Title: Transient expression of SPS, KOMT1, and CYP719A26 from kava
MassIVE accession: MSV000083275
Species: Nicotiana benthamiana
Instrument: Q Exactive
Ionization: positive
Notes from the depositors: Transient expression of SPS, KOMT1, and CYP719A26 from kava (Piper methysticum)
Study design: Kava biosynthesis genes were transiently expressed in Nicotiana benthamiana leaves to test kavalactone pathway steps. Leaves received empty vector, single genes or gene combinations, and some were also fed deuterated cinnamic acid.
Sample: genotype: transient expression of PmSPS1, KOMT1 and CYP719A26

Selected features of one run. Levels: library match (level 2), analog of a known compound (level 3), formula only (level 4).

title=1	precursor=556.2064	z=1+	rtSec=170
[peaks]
72.081/13 C4H10N+
89.107/13 C4H13N2+
145.061/100 C5H9N2O3+
195.011/11 C9H7O3S+
199.071/12 C8H11N2O4+
211.071/10 C9H11N2O4+
256.092/10 C10H14N3O5+
264.032/19 C12H10NO4S+
283.110/10
427.163/10 C18H27N4O6S+
END
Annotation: Ion C23H34N5O9S+, likely [M+H]+ of C23H33N5O9S; structure open. Likely class: Carboxylic acids and derivatives.

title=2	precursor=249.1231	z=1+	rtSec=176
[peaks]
70.065/4
72.081/29 C4H10N+
86.096/3
133.028/19 C8H5O2+
134.060/10 C8H8NO+
162.055/4 C9H8NO2+ (C4H9NO lost)
204.102/100 C12H14NO2+ (CH3NO lost)
221.128/17 C12H17N2O2+ (CO lost)
232.096/7 C13H14NO3+ (NH3 lost)
249.123/5 C13H17N2O3+ precursor
END
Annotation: Ion formula C13H17N2O3+; adduct and structure open.
Structure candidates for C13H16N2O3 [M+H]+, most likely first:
- NCCCCNC(=O)C=CC1=CC(=O)C(=O)C=C1 (in silico) 0.17
- something else 0.83

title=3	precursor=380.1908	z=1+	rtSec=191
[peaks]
71.049/26 C4H7O+
85.065/12 C5H9O+
113.060/19 C6H9O2+
119.085/13 C9H11+
123.080/16 C8H11O+
137.096/19 C9H13O+
147.080/20 C10H11O+
165.091/69 C10H13O2+
183.101/100 C10H15O3+
201.112/24 C10H17O4+
END
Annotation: Ion C16H30NO9+, likely [M+NH4]+ of C16H26O9; structure open.

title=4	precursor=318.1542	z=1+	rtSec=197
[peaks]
61.029/7 C2H5O2+
69.034/7 C4H5O+
85.028/100 C4H5O2+
91.039/8 C3H7O3+
97.028/21 C5H5O2+
121.065/73 C8H9O+
127.039/29 C6H7O3+
145.049/37 C6H9O4+
187.075/19 C12H11O2+
205.085/7 C12H13O3+
END
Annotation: Ion formula C14H24NO7+; adduct and structure open. Likely class: Organooxygen compounds.

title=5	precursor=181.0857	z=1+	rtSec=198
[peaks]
91.054/9 C7H7+ (C3H6O3 lost)
93.070/16 C7H9+ (C3H4O3 lost)
95.049/2 C6H7O+ (C4H6O2 lost)
103.054/6
121.065/26 C8H9O+ (C2H4O2 lost)
138.067/2
149.059/13
163.039/2
166.062/15 C9H10O3+•
181.086/100 C10H13O3+ precursor
END
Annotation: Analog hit: 2,5-Dimethylresorcinol | Cc1cc(O)c(C)c(O)c1 | [M+H]+ | delta +42.0106 | +C2H2O. That gives C10H12O3 ([M+H]+). The formula is firmer than the structure.

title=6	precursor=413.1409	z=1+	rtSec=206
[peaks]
74.060/2 C3H8NO+
102.055/1 C4H8NO2+
120.065/20 C4H10NO3+ (*NC(C(=O)O)C(C)O)
136.062/100 C5H6N5+ protonated adenine
162.041/92 C6H4N5O+
281.099/44 C10H13N6O4+ (*n1cnc2c(NC(=O)NC(C(=O)O)C(C)O)ncnc21)
END
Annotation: Putatively N6-Threonylcarbamoyladenosine (C15H20N6O8, [M+H]+): CC(O)C(NC(=O)Nc1ncnc2c1ncn2C1OC(CO)C(O)C1O)C(=O)O. (Nucleosides, nucleotides, and analogues / Purine nucleosides)

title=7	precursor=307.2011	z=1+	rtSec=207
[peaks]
95.085/19 C7H11+
130.065/2
132.081/30 C9H10N+
147.091/4 C9H11N2+
149.107/67 C9H13N2+
218.027/2
219.030/4
289.190/100 C17H25N2O2+ (H2O lost)
307.201/4 C17H27N2O3+ precursor
END
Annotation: Ion C17H27N2O3+, likely [M+H]+ of C17H26N2O3; structure open.
Structure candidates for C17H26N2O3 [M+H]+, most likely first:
- CC(O)C(O)CCCCC(=O)N1CCCC1c1cccnc1 (in silico) 0.07
- O=C(CCCCCC(O)CO)N1CCCC1c1cccnc1 (in silico) 0.03
- something else 0.90

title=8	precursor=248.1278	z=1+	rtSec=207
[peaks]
82.065/20 C5H8N+
107.049/100 C7H7O+
124.087/2
142.086/80 C7H12NO2+
171.081/1
184.169/2
248.128/37 C14H18NO3+ precursor
END
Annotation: Ion C14H18NO3+, likely [M+H]+ of C14H17NO3; structure open.

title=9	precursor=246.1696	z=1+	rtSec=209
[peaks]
96.081/28 C6H10N+
110.096/22 C7H12N+
147.117/12 C11H15+ (CH9NO4 lost)
164.143/5 C11H18N+ (CH6O4 lost)
165.127/25 C11H17O+ (CH7NO3 lost)
182.154/63 C11H20NO+ (CH2O2 + H2O lost)
183.138/13 C11H19O2+ (CH5NO2 lost)
200.164/100 C11H22NO2+ (CH2O2 lost)
228.159/13 C12H22NO3+ (H2O lost)
246.169/10 C12H24NO4+ precursor
END
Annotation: Ion formula C12H24NO4+; adduct and structure open. Likely class: Carboxylic acids and derivatives.

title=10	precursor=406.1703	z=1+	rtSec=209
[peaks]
85.028/6 C4H5O2+
97.029/2 C5H5O2+
123.044/35 C7H7O2+
145.049/3 C6H9O4+
145.064/2
149.060/38 C9H9O2+
163.075/18 C10H11O2+
191.070/100 C11H11O3+
209.081/52 C11H13O4+
362.150/3
END
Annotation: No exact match. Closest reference: Benzenepentanoic acid, beta-(hexopyranosyloxy)-, O=C(O)CC(CCc1ccccc1)OC1OC(CO)C(O)C(O)C1O ([M+NH4]+ 374.1809), shifted by +31.9898 (+O2). Formula C17H24O10, [M+NH4]+. Reads as two more oxygens. The link is tentative.

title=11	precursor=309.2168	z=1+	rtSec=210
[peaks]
86.096/2
130.065/1
132.081/24 C9H10N+
149.107/49 C9H13N2+
150.091/6 C9H12NO+
227.114/1
244.140/1
273.196/100 C17H25N2O+ (2 H2O lost)
291.206/15 C17H27N2O2+ (H2O lost)
309.217/5 C17H29N2O3+ precursor
END
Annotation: Ion C17H29N2O3+, likely [M+H]+ of C17H28N2O3; structure open.

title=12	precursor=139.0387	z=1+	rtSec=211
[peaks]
56.965/15
65.039/2
111.044/1
121.028/100 C7H5O2+ (H2O lost)
122.068/1
139.039/10 C7H7O3+ precursor
END
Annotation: Ion C7H7O3+, likely [M+H]+ of C7H6O3; structure open.
Structure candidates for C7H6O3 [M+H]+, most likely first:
- Salicylic acid, O=C(O)c1ccccc1O 0.41
- 3-(furan-3-yl)prop-2-enoic acid, O=C(O)C=Cc1ccoc1 0.04
- 2-ethenyl-3-(oxomethylidene)cyclopropane-1-carboxylic acid, C=CC1C(=C=O)C1C(=O)O 0.03
- something else 0.52

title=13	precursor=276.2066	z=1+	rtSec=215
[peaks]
58.065/6 C3H8N+
72.081/9 C4H10N+
112.112/18 C7H14N+
129.138/7 C7H17N2+
131.049/40 C9H7O+
188.107/10 C12H14NO+ (C4H12N2 lost)
202.122/64 C13H16NO+ (C3H10N2 lost)
219.149/7 C13H19N2O+ (C3H7N lost)
259.180/64 C16H23N2O+ (NH3 lost)
276.207/100 C16H26N3O+ precursor
END
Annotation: Ion C16H26N3O+, likely [M+H]+ of C16H25N3O; structure open. Likely class: Benzene and substituted derivatives.
Structure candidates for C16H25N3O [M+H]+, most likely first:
- N-[4-(3-aminopropylamino)butyl]-3-phenylprop-2-enamide, NCCCNCCCCNC(=O)C=Cc1ccccc1 (in silico) 0.22
- something else 0.78

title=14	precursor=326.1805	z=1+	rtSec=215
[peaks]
55.054/2
69.070/4
83.085/29 C6H11+
85.028/3
111.080/27 C7H11O+
129.091/100 C7H13O2+
147.101/6 C7H15O3+
END
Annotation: Ion formula C13H28NO8+; adduct and structure open. Likely class: Fatty Acyls.

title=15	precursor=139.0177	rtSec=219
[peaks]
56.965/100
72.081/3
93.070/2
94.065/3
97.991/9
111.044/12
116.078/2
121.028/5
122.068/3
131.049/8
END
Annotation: Not annotated.

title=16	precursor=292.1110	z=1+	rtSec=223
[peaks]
60.045/11 C2H6NO+
72.081/8 C4H10N+
89.107/4
130.065/4
132.081/4
188.070/78 C11H10NO2+
204.011/100 C10H6NO2S+ (C4H12N2 lost)
205.097/15 C11H13N2O2+ (C3H5NS lost)
246.124/4
275.085/9 C14H15N2O2S+ (NH3 lost)
END
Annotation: Best ion formula, uncertain: C14H18N3O2S+.

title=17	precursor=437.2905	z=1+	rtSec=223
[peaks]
72.081/24 C4H10N+
89.107/21 C4H13N2+
103.054/3
131.049/40 C9H7O+
202.122/67 C13H16NO+
219.149/100 C13H19N2O+
END
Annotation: Ion formula C26H37N4O2+; adduct and structure open.

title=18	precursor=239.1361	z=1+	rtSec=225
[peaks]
72.081/1
89.059/1
152.032/63 C5H7NNaO3+ (C5H13N lost)
158.802/2
163.038/1
164.042/1
194.115/36 C9H17NNaO2+ (CH3NO lost)
221.126/100 C10H18N2NaO2+ (H2O lost)
222.109/10 C10H17NNaO3+ (NH3 lost)
239.136/59 C10H20N2NaO3+ precursor
END
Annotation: Ion C10H20N2NaO3+, likely [M+Na]+ of C10H20N2O3; structure open. Likely class: Carboxylic acids and derivatives.
Structure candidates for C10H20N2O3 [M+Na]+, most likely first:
- 5-amino-5-oxo-2-(pentylamino)pentanoic acid, CCCCCNC(CCC(N)=O)C(=O)O 0.05
- 5-amino-2-(3-methylbutylamino)-5-oxopentanoic acid, CC(C)CCNC(CCC(N)=O)C(=O)O 0.03
- 5-amino-5-oxo-2-(pentan-2-ylamino)pentanoic acid, CCCC(C)NC(CCC(N)=O)C(=O)O 0.03
- something else 0.89

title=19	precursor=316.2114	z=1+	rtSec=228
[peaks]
62.060/6 C2H8NO+
81.070/4
84.081/2
102.091/100 C5H12NO+
115.039/3
123.117/24 C9H15+
128.107/4
133.049/2
184.169/2
316.211/19 C16H30NO5+ precursor
END
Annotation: Ion C16H30NO5+, likely [M+H]+ of C16H29NO5; structure open. Likely class: Fatty Acyls.
Structure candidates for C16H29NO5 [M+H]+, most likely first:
- COC(=O)CCC(=O)OCCN1C(C)(C)CC(O)CC1(C)C 0.11
- CC1(C)CC(OC(=O)CCCC(=O)O)CC(C)(C)N1CCO (in silico) 0.03
- COC(=O)CCC(=O)OC1CC(C)(C)N(CCO)C(C)(C)C1 (in silico) 0.03
- something else 0.83

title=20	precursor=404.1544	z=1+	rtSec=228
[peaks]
85.028/6 C4H5O2+
123.044/17 C7H7O2+
147.044/11 C9H7O2+
161.059/19 C10H9O2+
163.039/21 C9H7O3+
163.075/5 C10H11O2+
164.042/3
165.055/8 C9H9O3+
189.054/3
207.065/100 C11H11O4+
END
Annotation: Ion C17H26NO10+, likely [M+NH4]+ of C17H22O10; structure open.
